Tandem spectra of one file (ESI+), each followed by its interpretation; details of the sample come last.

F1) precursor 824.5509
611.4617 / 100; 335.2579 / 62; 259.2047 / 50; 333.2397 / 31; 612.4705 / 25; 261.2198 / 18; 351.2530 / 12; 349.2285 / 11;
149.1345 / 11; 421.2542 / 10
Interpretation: Not annotated. Retention 12.3 min.

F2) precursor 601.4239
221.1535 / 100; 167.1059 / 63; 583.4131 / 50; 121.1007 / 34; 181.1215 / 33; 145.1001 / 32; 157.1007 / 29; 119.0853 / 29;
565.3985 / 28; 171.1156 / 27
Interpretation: Composition C40H57O4+; not identified further. Likely class: Prenol lipids. Confidence 1.00. Retention 10.9 min.
Fragment ions: m/z 119.0853 C9H11+; m/z 145.1001 C11H13+; m/z 157.1007 C12H13+; m/z 167.1059 C10H15O2+; m/z 171.1156 C13H15+; m/z 181.1215 C11H17O2+; m/z 221.1535 C14H21O2+; m/z 583.4131 C40H55O3+

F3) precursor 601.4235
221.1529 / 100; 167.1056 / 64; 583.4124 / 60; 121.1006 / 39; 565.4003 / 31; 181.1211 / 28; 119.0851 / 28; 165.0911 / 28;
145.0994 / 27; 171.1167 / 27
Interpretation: Composition C40H57O4+; not identified further. Likely class: Prenol lipids. Confidence 1.00. Retention 10.9 min.
Fragment ions: m/z 119.0851 C9H11+; m/z 165.0911 C10H13O2+; m/z 167.1056 C10H15O2+; m/z 171.1167 C13H15+; m/z 181.1211 C11H17O2+; m/z 221.1529 C14H21O2+; m/z 565.4003 C40H53O2+; m/z 583.4124 C40H55O3+

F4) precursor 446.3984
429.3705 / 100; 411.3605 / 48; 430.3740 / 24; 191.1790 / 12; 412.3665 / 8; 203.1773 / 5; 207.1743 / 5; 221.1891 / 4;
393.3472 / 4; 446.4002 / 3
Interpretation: Likely formula C29H48O2 ([M+NH4]+, ion C29H52NO2+). Confidence 0.97. Retention 11.9 min.
Fragment ions: m/z 191.1790 C14H23+; m/z 207.1743 C14H23O+; m/z 411.3605 C29H47O+; m/z 429.3705 C29H49O2+; m/z 446.4002 C29H52NO2+ (precursor)

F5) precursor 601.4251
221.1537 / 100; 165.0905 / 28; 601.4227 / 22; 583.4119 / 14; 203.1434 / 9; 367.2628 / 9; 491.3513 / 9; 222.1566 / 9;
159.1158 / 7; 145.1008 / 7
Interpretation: Composition C40H57O4+; not identified further. Likely class: Prenol lipids. Confidence 1.00. Retention 12.6 min.
Fragment ions: m/z 145.1008 C11H13+; m/z 159.1158 C12H15+; m/z 165.0905 C10H13O2+; m/z 203.1434 C14H19O+; m/z 221.1537 C14H21O2+; m/z 367.2628 C25H35O2+; m/z 491.3513 C33H47O3+; m/z 583.4119 C40H55O3+; m/z 601.4227 C40H57O4+ (precursor)

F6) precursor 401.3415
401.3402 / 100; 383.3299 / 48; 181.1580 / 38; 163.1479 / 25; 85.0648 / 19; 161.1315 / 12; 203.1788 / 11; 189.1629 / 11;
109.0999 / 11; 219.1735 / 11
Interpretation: Composition C27H45O2+; not identified further. Confidence 1.00. Retention 11.1 min.
Fragment ions: m/z 85.0648 C5H9O+; m/z 163.1479 C12H19+; m/z 181.1580 C12H21O+; m/z 189.1629 C14H21+; m/z 203.1788 C15H23+; m/z 219.1735 C15H23O+; m/z 383.3299 C27H43O+; m/z 401.3402 C27H45O2+ (precursor)

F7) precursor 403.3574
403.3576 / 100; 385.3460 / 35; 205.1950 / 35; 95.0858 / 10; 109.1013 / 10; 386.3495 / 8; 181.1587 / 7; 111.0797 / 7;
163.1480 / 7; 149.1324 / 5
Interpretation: Composition C27H47O2+; not identified further. Confidence 1.00. Retention 12.6 min.
Fragment ions: m/z 95.0858 C7H11+; m/z 109.1013 C8H13+; m/z 111.0797 C7H11O+; m/z 163.1480 C12H19+; m/z 181.1587 C12H21O+; m/z 205.1950 C15H25+; m/z 385.3460 C27H45O+; m/z 403.3576 C27H47O2+ (precursor)

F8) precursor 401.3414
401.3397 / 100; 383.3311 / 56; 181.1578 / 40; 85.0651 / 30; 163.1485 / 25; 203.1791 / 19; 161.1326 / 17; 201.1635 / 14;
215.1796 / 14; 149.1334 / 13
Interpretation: Composition C27H45O2+; not identified further. Confidence 0.99. Retention 11.1 min.
Fragment ions: m/z 85.0651 C5H9O+; m/z 163.1485 C12H19+; m/z 181.1578 C12H21O+; m/z 201.1635 C15H21+; m/z 203.1791 C15H23+; m/z 215.1796 C16H23+; m/z 383.3311 C27H43O+; m/z 401.3397 C27H45O2+ (precursor)

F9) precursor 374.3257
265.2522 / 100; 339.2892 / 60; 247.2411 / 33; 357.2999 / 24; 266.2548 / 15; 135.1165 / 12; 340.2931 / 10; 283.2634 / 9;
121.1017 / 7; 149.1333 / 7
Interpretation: Lipid MG 18:1 (C21H40O4, [M+NH4]+); chains and positions are not fixed. Confidence 0.93. Retention 10.7 min.
Fragment ions: m/z 247.2411 C18H31+; m/z 265.2522 C18H33O+; m/z 283.2634 C18H35O2+; m/z 339.2892 C21H39O3+; m/z 357.2999 C21H41O4+

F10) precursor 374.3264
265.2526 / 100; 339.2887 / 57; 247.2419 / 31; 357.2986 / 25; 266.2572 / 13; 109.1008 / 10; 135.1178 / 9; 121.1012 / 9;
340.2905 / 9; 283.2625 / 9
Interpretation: Lipid MG 18:1 (C21H40O4, [M+NH4]+); chains and positions are not fixed. Confidence 0.92. Retention 10.7 min.
Fragment ions: m/z 109.1008 C8H13+; m/z 247.2419 C18H31+; m/z 265.2526 C18H33O+; m/z 283.2625 C18H35O2+; m/z 339.2887 C21H39O3+; m/z 357.2986 C21H41O4+

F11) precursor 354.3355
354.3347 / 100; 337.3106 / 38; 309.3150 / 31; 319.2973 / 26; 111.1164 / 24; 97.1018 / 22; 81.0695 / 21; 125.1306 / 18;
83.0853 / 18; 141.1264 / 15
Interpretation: Composition C22H44NO2+; not identified further. Confidence 0.96. Retention 10.7 min.
Fragment ions: m/z 81.0695 C6H9+; m/z 83.0853 C6H11+; m/z 97.1018 C7H13+; m/z 111.1164 C8H15+; m/z 141.1264 C9H17O+; m/z 309.3150 C21H41O+; m/z 337.3106 C22H41O2+; m/z 354.3347 C22H44NO2+ (precursor)

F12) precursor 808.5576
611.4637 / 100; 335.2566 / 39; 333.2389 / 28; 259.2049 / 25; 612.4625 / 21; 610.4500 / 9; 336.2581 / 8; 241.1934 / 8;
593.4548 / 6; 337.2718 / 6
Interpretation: No annotation. Retention 12.7 min.

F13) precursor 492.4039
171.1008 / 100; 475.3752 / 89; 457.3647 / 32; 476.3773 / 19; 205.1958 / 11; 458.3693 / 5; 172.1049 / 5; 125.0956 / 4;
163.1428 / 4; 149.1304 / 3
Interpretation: Composition C30H54NO4+; not identified further. Confidence 1.00. Retention 11.2 min.
Fragment ions: m/z 171.1008 C9H15O3+; m/z 457.3647 C30H49O3+; m/z 475.3752 C30H51O4+

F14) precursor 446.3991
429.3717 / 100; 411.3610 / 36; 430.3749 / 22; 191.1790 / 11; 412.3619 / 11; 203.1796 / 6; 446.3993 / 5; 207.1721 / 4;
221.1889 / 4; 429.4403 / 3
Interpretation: Likely formula C29H48O2 ([M+NH4]+, ion C29H52NO2+). Confidence 0.96. Retention 12.1 min.
Fragment ions: m/z 191.1790 C14H23+; m/z 203.1796 C15H23+; m/z 411.3610 C29H47O+; m/z 429.3717 C29H49O2+; m/z 446.3993 C29H52NO2+ (precursor)

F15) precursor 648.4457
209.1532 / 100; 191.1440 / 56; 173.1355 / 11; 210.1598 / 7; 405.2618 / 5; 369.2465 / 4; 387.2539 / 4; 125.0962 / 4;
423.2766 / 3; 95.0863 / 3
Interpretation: No annotation. Retention 10.6 min.

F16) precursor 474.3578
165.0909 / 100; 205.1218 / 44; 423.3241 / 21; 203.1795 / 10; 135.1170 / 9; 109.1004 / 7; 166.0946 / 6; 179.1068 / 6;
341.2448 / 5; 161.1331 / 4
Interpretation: Likely formula C29H44O4 ([M+NH4]+, ion C29H48NO4+). Confidence 0.93. Retention 11.3 min.
Possible structures for C29H44O4 [M+NH4]+ (probability): 15% CC(=CCCC(C)=CCCC1(C)CCc2c(C)c(O)c(C)c(C)c2O1)CCC=C(CO)CO; 85% none of these
Fragment ions: m/z 109.1004 C8H13+; m/z 165.0909 C10H13O2+; m/z 179.1068 C11H15O2+; m/z 203.1795 C15H23+; m/z 205.1218 C13H17O2+

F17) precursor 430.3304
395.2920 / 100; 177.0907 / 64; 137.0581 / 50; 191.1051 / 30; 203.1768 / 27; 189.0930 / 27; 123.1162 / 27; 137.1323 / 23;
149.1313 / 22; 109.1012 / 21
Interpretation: Likely formula C27H40O3 ([M+NH4]+, ion C27H44NO3+). Likely class: Prenol lipids. Confidence 0.96. Retention 11.9 min.
Possible structures for C27H40O3 [M+NH4]+ (probability): 10% CC(C)=CC(O)CC(C)=CCCC(C)=CCCC1(C)CCc2cc(O)cc(C)c2O1; 4% CC(=CCCC1(C)CCc2cc(O)cc(C)c2O1)CCC=C(C)CCC1OC1(C)C; 86% none of these
Fragment ions: m/z 109.1012 C8H13+; m/z 137.1323 C10H17+; m/z 177.0907 C11H13O2+; m/z 395.2920 C27H39O2+

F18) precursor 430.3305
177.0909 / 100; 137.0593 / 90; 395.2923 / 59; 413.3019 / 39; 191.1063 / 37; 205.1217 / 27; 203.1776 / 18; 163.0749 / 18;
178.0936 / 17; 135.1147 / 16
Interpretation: Likely formula C27H40O3 ([M+NH4]+, ion C27H44NO3+). Likely class: Prenol lipids. Confidence 0.97. Retention 10.7 min.
Possible structures for C27H40O3 [M+NH4]+ (probability): 10% CC(C)=CC(O)CC(C)=CCCC(C)=CCCC1(C)CCc2cc(O)cc(C)c2O1; 4% CC(=CCCC1(C)CCc2cc(O)cc(C)c2O1)CCC=C(C)CCC1OC1(C)C; 86% none of these
Fragment ions: m/z 137.0593 C8H9O2+; m/z 163.0749 C10H11O2+; m/z 177.0909 C11H13O2+; m/z 191.1063 C12H15O2+; m/z 205.1217 C13H17O2+; m/z 395.2923 C27H39O2+

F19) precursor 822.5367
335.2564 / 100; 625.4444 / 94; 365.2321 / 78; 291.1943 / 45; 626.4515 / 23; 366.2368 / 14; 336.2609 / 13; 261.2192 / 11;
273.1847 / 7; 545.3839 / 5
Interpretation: No confident match or formula. Retention 12.0 min.

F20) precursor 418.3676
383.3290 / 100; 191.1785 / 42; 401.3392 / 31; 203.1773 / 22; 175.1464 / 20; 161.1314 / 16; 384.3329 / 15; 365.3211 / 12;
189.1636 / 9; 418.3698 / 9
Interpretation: Likely formula C27H44O2 ([M+NH4]+, ion C27H48NO2+). Confidence 0.98. Retention 11.8 min.
Fragment ions: m/z 189.1636 C14H21+; m/z 191.1785 C14H23+; m/z 383.3290 C27H43O+; m/z 401.3392 C27H45O2+; m/z 418.3698 C27H48NO2+ (precursor)

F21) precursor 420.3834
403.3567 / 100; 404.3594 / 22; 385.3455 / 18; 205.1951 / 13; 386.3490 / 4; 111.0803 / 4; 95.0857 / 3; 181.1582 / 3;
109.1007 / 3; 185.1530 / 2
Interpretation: Composition C27H50NO2+; not identified further. Confidence 1.00. Retention 12.6 min.
Fragment ions: m/z 205.1951 C15H25+; m/z 385.3455 C27H45O+; m/z 403.3567 C27H47O2+

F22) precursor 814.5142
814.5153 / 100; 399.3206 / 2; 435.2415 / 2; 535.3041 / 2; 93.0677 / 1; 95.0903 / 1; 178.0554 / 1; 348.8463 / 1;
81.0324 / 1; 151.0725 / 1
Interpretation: Unknown. Retention 12.4 min.

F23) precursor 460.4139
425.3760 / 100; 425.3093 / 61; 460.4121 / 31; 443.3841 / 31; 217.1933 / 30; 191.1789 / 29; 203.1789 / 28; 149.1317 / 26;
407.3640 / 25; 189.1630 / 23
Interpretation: Likely formula C30H50O2 ([M+NH4]+, ion C30H54NO2+). Confidence 0.94. Retention 12.1 min.
Fragment ions: m/z 189.1630 C14H21+; m/z 191.1789 C14H23+; m/z 203.1789 C15H23+; m/z 425.3760 C30H49O+; m/z 460.4121 C30H54NO2+ (precursor)

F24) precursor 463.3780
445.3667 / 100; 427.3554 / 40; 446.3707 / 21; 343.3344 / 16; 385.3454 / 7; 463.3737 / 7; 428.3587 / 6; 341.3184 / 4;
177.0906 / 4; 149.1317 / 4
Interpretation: Likely formula C29H50O4 ([M+H]+, ion C29H51O4+). Confidence 0.88. Retention 12.4 min.
Possible structures for C29H50O4 [M+H]+ (probability): 10% CCC(CCC(C)C1CCC2C3COC(=O)C4CC(O)C(O)CC4(C)C3CCC12C)C(C)C; 90% none of these
Fragment ions: m/z 177.0906 C11H13O2+; m/z 341.3184 C25H41+; m/z 343.3344 C25H43+; m/z 385.3454 C27H45O+; m/z 427.3554 C29H47O2+; m/z 445.3667 C29H49O3+; m/z 463.3737 C29H51O4+ (precursor)

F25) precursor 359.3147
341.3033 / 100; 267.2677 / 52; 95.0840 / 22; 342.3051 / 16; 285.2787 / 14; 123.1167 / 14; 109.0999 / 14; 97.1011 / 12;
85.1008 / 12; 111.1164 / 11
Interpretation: C21H42O4, [M+H]+: MG 18:0 or an isomer (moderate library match). Retention 12.2 min.
Fragment ions: m/z 85.1008 C6H13+; m/z 97.1011 C7H13+; m/z 111.1164 C8H15+; m/z 267.2677 C18H35O+; m/z 285.2787 C18H37O2+; m/z 341.3033 C21H41O3+

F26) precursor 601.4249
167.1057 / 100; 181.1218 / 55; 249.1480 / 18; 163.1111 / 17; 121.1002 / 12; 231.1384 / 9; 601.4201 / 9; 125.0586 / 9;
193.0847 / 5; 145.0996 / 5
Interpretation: Composition C40H57O4+; not identified further. Likely class: Prenol lipids. Confidence 0.98. Retention 11.5 min.
Fragment ions: m/z 125.0586 C7H9O2+; m/z 163.1111 C11H15O+; m/z 167.1057 C10H15O2+; m/z 181.1218 C11H17O2+; m/z 193.0847 C11H13O3+; m/z 231.1384 C15H19O2+; m/z 249.1480 C15H21O3+; m/z 601.4201 C40H57O4+ (precursor)

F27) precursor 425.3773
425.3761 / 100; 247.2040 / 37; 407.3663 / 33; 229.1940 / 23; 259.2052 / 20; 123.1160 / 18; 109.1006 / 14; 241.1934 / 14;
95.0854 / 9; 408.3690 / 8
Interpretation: Composition C30H49O+; not identified further. Confidence 1.00. Retention 12.3 min.
Fragment ions: m/z 95.0854 C7H11+; m/z 109.1006 C8H13+; m/z 229.1940 C17H25+; m/z 247.2040 C17H27O+; m/z 259.2052 C18H27O+; m/z 407.3663 C30H47+; m/z 425.3761 C30H49O+ (precursor)

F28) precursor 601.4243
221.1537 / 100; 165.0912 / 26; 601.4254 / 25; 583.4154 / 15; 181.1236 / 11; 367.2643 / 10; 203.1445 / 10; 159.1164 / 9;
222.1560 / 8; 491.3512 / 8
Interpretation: Composition C40H57O4+; not identified further. Confidence 1.00. Retention 12.6 min.
Fragment ions: m/z 159.1164 C12H15+; m/z 165.0912 C10H13O2+; m/z 221.1537 C14H21O2+; m/z 491.3512 C33H47O3+; m/z 583.4154 C40H55O3+; m/z 601.4254 C40H57O4+ (precursor)

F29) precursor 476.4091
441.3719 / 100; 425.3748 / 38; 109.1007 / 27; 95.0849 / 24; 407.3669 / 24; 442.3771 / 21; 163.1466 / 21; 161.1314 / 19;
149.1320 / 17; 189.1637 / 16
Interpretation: Likely formula C30H50O3 ([M+NH4]+, ion C30H54NO3+). Confidence 0.96. Retention 12.7 min.
Fragment ions: m/z 95.0849 C7H11+; m/z 109.1007 C8H13+; m/z 189.1637 C14H21+; m/z 441.3719 C30H49O2+

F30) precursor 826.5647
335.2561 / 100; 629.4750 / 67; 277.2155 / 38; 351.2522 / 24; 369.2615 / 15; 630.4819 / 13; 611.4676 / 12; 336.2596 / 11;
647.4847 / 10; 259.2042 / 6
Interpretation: Unknown. Retention 11.1 min.

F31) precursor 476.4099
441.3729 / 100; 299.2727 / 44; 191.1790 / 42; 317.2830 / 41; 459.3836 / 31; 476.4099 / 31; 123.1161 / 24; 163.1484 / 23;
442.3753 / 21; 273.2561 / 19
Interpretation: Composition C30H54NO3+; not identified further. Confidence 0.98. Retention 12.4 min.
Fragment ions: m/z 163.1484 C12H19+; m/z 191.1790 C14H23+; m/z 273.2561 C20H33+; m/z 299.2727 C22H35+; m/z 317.2830 C22H37O+; m/z 441.3729 C30H49O2+; m/z 459.3836 C30H51O3+; m/z 476.4099 C30H54NO3+ (precursor)

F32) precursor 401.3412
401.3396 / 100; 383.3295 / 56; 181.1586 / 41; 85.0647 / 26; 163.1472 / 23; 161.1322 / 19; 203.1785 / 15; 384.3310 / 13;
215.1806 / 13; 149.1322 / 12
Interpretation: Composition C27H45O2+; not identified further. Confidence 0.99. Retention 11.1 min.
Fragment ions: m/z 85.0647 C5H9O+; m/z 163.1472 C12H19+; m/z 181.1586 C12H21O+; m/z 203.1785 C15H23+; m/z 383.3295 C27H43O+; m/z 401.3396 C27H45O2+ (precursor)

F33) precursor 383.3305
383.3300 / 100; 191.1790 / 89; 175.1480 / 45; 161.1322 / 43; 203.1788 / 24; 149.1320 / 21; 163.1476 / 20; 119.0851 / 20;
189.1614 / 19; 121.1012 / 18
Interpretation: Composition C27H43O+; not identified further. Confidence 0.99. Retention 11.7 min.
Fragment ions: m/z 119.0851 C9H11+; m/z 163.1476 C12H19+; m/z 175.1480 C13H19+; m/z 191.1790 C14H23+; m/z 203.1788 C15H23+; m/z 383.3300 C27H43O+ (precursor)

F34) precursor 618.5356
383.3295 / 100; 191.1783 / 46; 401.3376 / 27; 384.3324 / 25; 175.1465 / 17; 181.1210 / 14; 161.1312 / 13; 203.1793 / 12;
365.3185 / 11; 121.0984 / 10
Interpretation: Not annotated. Retention 11.6 min.

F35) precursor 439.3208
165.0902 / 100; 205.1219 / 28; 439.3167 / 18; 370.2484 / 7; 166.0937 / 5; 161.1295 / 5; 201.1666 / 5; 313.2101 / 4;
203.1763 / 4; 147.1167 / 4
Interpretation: Composition C29H43O3+; not identified further. Confidence 1.00. Retention 11.4 min.
Fragment ions: m/z 165.0902 C10H13O2+; m/z 205.1219 C13H17O2+; m/z 439.3167 C29H43O3+ (precursor)

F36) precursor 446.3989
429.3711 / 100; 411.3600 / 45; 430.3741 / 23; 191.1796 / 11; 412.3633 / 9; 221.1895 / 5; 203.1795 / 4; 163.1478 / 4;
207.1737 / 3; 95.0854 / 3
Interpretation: Composition C29H52NO2+; not identified further. Confidence 1.00. Retention 12.0 min.
Fragment ions: m/z 191.1796 C14H23+; m/z 221.1895 C15H25O+; m/z 411.3600 C29H47O+; m/z 429.3711 C29H49O2+

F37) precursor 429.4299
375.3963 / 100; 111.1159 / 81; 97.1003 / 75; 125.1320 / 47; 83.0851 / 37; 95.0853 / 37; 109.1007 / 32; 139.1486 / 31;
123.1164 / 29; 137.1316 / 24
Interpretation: Likely formula C27H56O3 ([M+H]+, ion C27H57O3+). Likely class: Fatty Acyls. Confidence 0.99. Retention 11.6 min.
Fragment ions: m/z 83.0851 C6H11+; m/z 95.0853 C7H11+; m/z 97.1003 C7H13+; m/z 109.1007 C8H13+; m/z 111.1159 C8H15+; m/z 125.1320 C9H17+; m/z 137.1316 C10H17+; m/z 139.1486 C10H19+; m/z 375.3963 C27H51+

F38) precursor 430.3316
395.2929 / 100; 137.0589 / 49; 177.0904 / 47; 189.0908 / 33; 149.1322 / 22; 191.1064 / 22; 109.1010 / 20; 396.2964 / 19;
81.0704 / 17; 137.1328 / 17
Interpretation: Likely formula C27H40O3 ([M+NH4]+, ion C27H44NO3+). Likely class: Prenol lipids. Confidence 0.97. Retention 11.9 min.
Possible structures for C27H40O3 [M+NH4]+ (probability): 10% CC(C)=CC(O)CC(C)=CCCC(C)=CCCC1(C)CCc2cc(O)cc(C)c2O1; 4% CC(=CCCC1(C)CCc2cc(O)cc(C)c2O1)CCC=C(C)CCC1OC1(C)C; 86% none of these
Fragment ions: m/z 81.0704 C6H9+; m/z 109.1010 C8H13+; m/z 137.0589 C8H9O2+; m/z 137.1328 C10H17+; m/z 177.0904 C11H13O2+; m/z 189.0908 C12H13O2+; m/z 191.1064 C12H15O2+; m/z 395.2929 C27H39O2+

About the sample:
Sample origin: Euphorbia hirta
Mass spectrometer: Maxis II q-TOF
Preparation in this study: Plant extracts analysed on a Maxis II q-TOF with MS2 acquisition; solvent blanks and pooled QC injections interspersed.
Study: Various plant parts
Keywords: Euphorbia, LC-MS
Accession: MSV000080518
